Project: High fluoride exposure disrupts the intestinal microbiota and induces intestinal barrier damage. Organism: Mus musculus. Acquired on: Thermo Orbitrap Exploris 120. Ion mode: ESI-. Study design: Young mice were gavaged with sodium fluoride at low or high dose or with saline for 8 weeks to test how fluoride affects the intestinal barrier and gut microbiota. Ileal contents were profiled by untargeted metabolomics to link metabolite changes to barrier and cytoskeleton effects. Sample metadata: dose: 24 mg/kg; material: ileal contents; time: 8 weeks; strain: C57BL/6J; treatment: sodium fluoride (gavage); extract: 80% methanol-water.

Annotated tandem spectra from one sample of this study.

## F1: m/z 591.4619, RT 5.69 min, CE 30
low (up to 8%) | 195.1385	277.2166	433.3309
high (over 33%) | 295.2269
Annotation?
The ion is C36H63O6-. Confidence 0.96.
Peak formulas, by exact mass: 195.1385 = C12H19O2-; 277.2166 = C18H29O2-; 295.2269 = C18H31O3-; 433.3309 = C27H45O4-

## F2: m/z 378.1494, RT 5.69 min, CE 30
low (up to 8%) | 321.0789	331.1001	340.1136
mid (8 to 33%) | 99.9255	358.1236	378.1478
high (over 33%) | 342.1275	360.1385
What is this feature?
Level 4: C26H20NO2-.
Peak formulas, by exact mass: 342.1275 = C26H16N- loss of 2 H2O; 360.1385 = C26H18NO- loss of H2O; 378.1478 = C26H20NO2- precursor

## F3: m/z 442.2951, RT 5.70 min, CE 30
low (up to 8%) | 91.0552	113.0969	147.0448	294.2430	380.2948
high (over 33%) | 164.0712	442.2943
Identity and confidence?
Ion C27H40NO4-, likely [M-H]- of C27H41NO4; structure open. Likely class: Carboxylic acids and derivatives. Confidence 0.99.
Peak formulas, by exact mass: 91.0552 = C7H7-; 113.0969 = C7H13O-; 147.0448 = C9H7O2-; 164.0712 = C9H10NO2-; 294.2430 = C18H32NO2-; 380.2948 = C26H38NO- loss of CH2O3; 442.2943 = C27H40NO4- precursor

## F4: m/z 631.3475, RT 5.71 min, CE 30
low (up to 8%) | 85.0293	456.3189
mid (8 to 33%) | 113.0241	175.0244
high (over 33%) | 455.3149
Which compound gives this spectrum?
Ion C35H51O10-, likely [M-H]- of C35H52O10; structure open. Confidence 0.80.
Peak formulas, by exact mass: 85.0293 = C4H5O2-; 113.0241 = C5H5O3-; 175.0244 = C6H7O6-; 455.3149 = C29H43O4-

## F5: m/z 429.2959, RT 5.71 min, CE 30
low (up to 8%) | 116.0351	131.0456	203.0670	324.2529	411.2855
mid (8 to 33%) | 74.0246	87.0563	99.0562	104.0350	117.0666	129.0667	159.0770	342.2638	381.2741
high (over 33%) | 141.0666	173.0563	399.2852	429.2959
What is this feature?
Ion C22H41N2O6-, likely [M-H]- of C22H42N2O6; structure open. Likely class: Carboxylic acids and derivatives. Confidence 1.00.
Chance of each structure for C22H42N2O6 [M-H]-: N-3-hydroxy-13-methyl-hexadecanoyl glycyl-serine, CC(C)CCCCCCCCCCCC(O)CC(=O)NCC(=O)NC(CO)C(=O)O, p=24%; CCCCCCCCCCCCCCC(O)CC(=O)NCC(=O)NC(CO)C(=O)O (in silico), p=8%; other, p=68%
Peak formulas, by exact mass: 74.0246 = C2H4NO2-; 87.0563 = C3H7N2O-; 99.0562 = C4H7N2O-; 104.0350 = C3H6NO3-; 116.0351 = C4H6NO3-; 117.0666 = C4H9N2O2-; 129.0667 = C5H9N2O2-; 131.0456 = C4H7N2O3-; 141.0666 = C6H9N2O2-; 159.0770 = C6H11N2O3-; 173.0563 = C6H9N2O4-; 203.0670 = C7H11N2O5-; 324.2529 = C19H34NO3-; 342.2638 = C19H36NO4- loss of C3H5NO2; 381.2741 = C21H37N2O4- loss of CH4O2; 399.2852 = C21H39N2O5- loss of CH2O; 411.2855 = C22H39N2O5- loss of H2O; 429.2959 = C22H41N2O6- precursor

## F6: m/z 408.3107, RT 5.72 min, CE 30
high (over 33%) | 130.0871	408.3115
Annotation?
Ion C24H42NO4-, likely [M-H]- of C24H43NO4; structure open. Likely class: Carboxylic acids and derivatives. Confidence 0.97.
Peak formulas, by exact mass: 130.0871 = C6H12NO2-; 408.3115 = C24H42NO4- precursor

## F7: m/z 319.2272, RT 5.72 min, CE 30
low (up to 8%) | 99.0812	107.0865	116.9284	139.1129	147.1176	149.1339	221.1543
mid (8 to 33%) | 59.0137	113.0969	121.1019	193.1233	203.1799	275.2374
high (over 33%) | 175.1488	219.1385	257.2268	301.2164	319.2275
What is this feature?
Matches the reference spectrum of FA 20:4;O: C20H32O3, ion [M-H]-. Belongs to fatty acid.
Peak formulas, by exact mass: 59.0137 = C2H3O2-; 99.0812 = C6H11O-; 107.0865 = C8H11-; 113.0969 = C7H13O-; 121.1019 = C9H13-; 139.1129 = C9H15O-; 147.1176 = C11H15-; 149.1339 = C11H17-; 175.1488 = C13H19-; 193.1233 = C12H17O2-; 203.1799 = C15H23-; 219.1385 = C14H19O2-; 221.1543 = C14H21O2- loss of C6H10O; 257.2268 = C19H29- loss of CH2O3; 275.2374 = C19H31O- loss of CO2; 301.2164 = C20H29O2- loss of H2O; 319.2275 = C20H31O3- precursor

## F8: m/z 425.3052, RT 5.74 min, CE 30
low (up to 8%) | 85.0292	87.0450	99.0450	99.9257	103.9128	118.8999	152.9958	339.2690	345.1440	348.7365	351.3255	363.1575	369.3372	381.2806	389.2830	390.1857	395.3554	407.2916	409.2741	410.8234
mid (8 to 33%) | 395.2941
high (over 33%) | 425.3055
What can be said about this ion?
The ion is C28H41O3-. Confidence 0.90.
Peak formulas, by exact mass: 85.0292 = C4H5O2-; 87.0450 = C4H7O2-; 99.0450 = C5H7O2-; 339.2690 = C24H35O- loss of C4H6O2; 395.2941 = C27H39O2- loss of CH2O; 409.2741 = C27H37O3- loss of CH4; 425.3055 = C28H41O3- precursor

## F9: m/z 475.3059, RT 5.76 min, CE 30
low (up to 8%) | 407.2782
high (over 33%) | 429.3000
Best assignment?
The ion is C28H43O6-. Confidence 0.99.
Peak formulas, by exact mass: 429.3000 = C27H41O4- loss of CH2O2

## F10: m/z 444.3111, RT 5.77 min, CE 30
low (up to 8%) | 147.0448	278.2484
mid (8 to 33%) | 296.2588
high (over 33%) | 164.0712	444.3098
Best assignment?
Ion C27H42NO4-, likely [M-H]- of C27H43NO4; structure open. Confidence 0.99.
Peak formulas, by exact mass: 147.0448 = C9H7O2-; 164.0712 = C9H10NO2-; 278.2484 = C18H32NO-; 296.2588 = C18H34NO2-; 444.3098 = C27H42NO4- precursor

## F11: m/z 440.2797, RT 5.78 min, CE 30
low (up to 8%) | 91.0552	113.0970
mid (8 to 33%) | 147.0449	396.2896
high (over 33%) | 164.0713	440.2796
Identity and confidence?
Ion C27H38NO4-, likely [M-H]- of C27H39NO4; structure open. Likely class: Carboxylic acids and derivatives. Confidence 0.96.
Peak formulas, by exact mass: 91.0552 = C7H7-; 113.0970 = C7H13O-; 147.0449 = C9H7O2-; 164.0713 = C9H10NO2-; 396.2896 = C26H38NO2- loss of CO2; 440.2796 = C27H38NO4- precursor

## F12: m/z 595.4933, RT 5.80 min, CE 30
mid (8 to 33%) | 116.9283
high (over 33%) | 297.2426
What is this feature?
The ion is C36H67O6-. Likely class: Fatty Acyls. Confidence 0.99.
Peak formulas, by exact mass: 297.2426 = C18H33O3-

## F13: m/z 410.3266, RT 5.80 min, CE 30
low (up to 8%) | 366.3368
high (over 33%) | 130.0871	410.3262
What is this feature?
Ion C24H44NO4-, likely [M-H]- of C24H45NO4; structure open. Likely class: Carboxylic acids and derivatives. Confidence 0.99.
Peak formulas, by exact mass: 130.0871 = C6H12NO2-; 366.3368 = C23H44NO2- loss of CO2; 410.3262 = C24H44NO4- precursor

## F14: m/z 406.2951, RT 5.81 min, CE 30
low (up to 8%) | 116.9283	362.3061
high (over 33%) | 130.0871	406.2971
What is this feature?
Ion C24H40NO4-, likely [M-H]- of C24H41NO4; structure open. Likely class: Carboxylic acids and derivatives. Confidence 0.95.
Peak formulas, by exact mass: 130.0871 = C6H12NO2-; 362.3061 = C23H40NO2- loss of CO2; 406.2971 = C24H40NO4- precursor

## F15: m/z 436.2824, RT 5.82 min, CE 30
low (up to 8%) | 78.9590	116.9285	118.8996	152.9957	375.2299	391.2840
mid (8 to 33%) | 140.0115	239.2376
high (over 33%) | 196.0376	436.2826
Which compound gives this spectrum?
The ion is C21H43NO6P-. Likely class: Glycerophospholipids. Confidence 1.00.
Peak formulas, by exact mass: 78.9590 = O3P-; 140.0115 = C2H7NO4P-; 152.9957 = C3H6O5P-; 196.0376 = C5H11NO5P-; 239.2376 = C16H31O-; 375.2299 = C19H36O5P- loss of C2H7NO; 436.2826 = C21H43NO6P- precursor

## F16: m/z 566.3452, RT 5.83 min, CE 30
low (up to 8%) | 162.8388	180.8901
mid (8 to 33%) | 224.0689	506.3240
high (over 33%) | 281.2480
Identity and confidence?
LPC 18:1, C26H52NO7P, [M+HCOO]-; lysophosphatidylcholine by its class-specific fragments. The chain is known only by its carbons and double bonds.
Peak formulas, by exact mass: 224.0689 = C7H15NO5P-; 281.2480 = C18H33O2-; 506.3240 = C25H49NO7P- loss of C2H4O2

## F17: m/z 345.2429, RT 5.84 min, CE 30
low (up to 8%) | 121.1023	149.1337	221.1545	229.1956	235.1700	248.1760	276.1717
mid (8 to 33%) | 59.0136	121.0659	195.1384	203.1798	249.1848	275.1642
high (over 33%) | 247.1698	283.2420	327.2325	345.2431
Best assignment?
Lipid FA 22:5;O (C22H34O3, [M-H]-); chains and positions are not fixed. Confidence 0.94.
Peak formulas, by exact mass: 59.0136 = C2H3O2-; 121.0659 = C8H9O-; 121.1023 = C9H13-; 149.1337 = C11H17-; 195.1384 = C12H19O2-; 203.1798 = C15H23-; 221.1545 = C14H21O2-; 229.1956 = C17H25-; 235.1700 = C15H23O2-; 247.1698 = C16H23O2- loss of C6H10O; 249.1848 = C16H25O2- loss of C6H8O; 275.1642 = C17H23O3- loss of C5H10; 283.2420 = C21H31- loss of CH2O3; 327.2325 = C22H31O2- loss of H2O; 345.2431 = C22H33O3- precursor

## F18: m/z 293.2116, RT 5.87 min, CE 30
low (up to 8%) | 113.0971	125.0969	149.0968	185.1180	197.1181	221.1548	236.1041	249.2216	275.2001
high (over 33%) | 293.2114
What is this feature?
The ion is C18H29O3-. Likely class: Fatty Acyls. Confidence 1.00.
Peak formulas, by exact mass: 113.0971 = C7H13O-; 125.0969 = C8H13O-; 149.0968 = C10H13O-; 185.1180 = C10H17O3-; 197.1181 = C11H17O3- loss of C7H12; 221.1548 = C14H21O2- loss of C4H8O; 249.2216 = C17H29O- loss of CO2; 275.2001 = C18H27O2- loss of H2O; 293.2114 = C18H29O3- precursor

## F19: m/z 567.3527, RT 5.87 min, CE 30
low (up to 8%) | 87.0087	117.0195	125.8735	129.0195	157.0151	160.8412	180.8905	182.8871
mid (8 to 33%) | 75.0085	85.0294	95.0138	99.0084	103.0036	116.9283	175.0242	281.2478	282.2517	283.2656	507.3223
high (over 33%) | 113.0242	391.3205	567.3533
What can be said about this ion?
The ion is C31H51O9-. Confidence 0.95.
Peak formulas, by exact mass: 75.0085 = C2H3O3-; 85.0294 = C4H5O2-; 87.0087 = C3H3O3-; 95.0138 = C5H3O2-; 99.0084 = C4H3O3-; 103.0036 = C3H3O4-; 113.0242 = C5H5O3-; 117.0195 = C4H5O4-; 129.0195 = C5H5O4-; 175.0242 = C6H7O6-; 281.2478 = C18H33O2-; 391.3205 = C25H43O3-; 567.3533 = C31H51O9- precursor

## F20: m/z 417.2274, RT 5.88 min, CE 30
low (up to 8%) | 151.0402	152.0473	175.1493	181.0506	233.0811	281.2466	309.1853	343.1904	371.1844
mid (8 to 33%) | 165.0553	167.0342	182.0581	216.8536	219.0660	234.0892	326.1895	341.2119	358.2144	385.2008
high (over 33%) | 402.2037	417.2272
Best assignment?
Ion C24H33O6-, likely [M-H]- of C24H34O6; structure open. Confidence 0.99.
Peak formulas, by exact mass: 151.0402 = C8H7O3-; 165.0553 = C9H9O3-; 167.0342 = C8H7O4-; 175.1493 = C13H19-; 181.0506 = C9H9O4-; 182.0581 = C9H10O4-•; 219.0660 = C12H11O4-; 233.0811 = C13H13O4-; 234.0892 = C13H14O4-•; 309.1853 = C21H25O2-; 341.2119 = C22H29O3- loss of C2H4O3; 343.1904 = C21H27O4- loss of C3H6O2; 385.2008 = C23H29O5- loss of CH4O; 402.2037 = C23H30O6-•; 417.2272 = C24H33O6- precursor
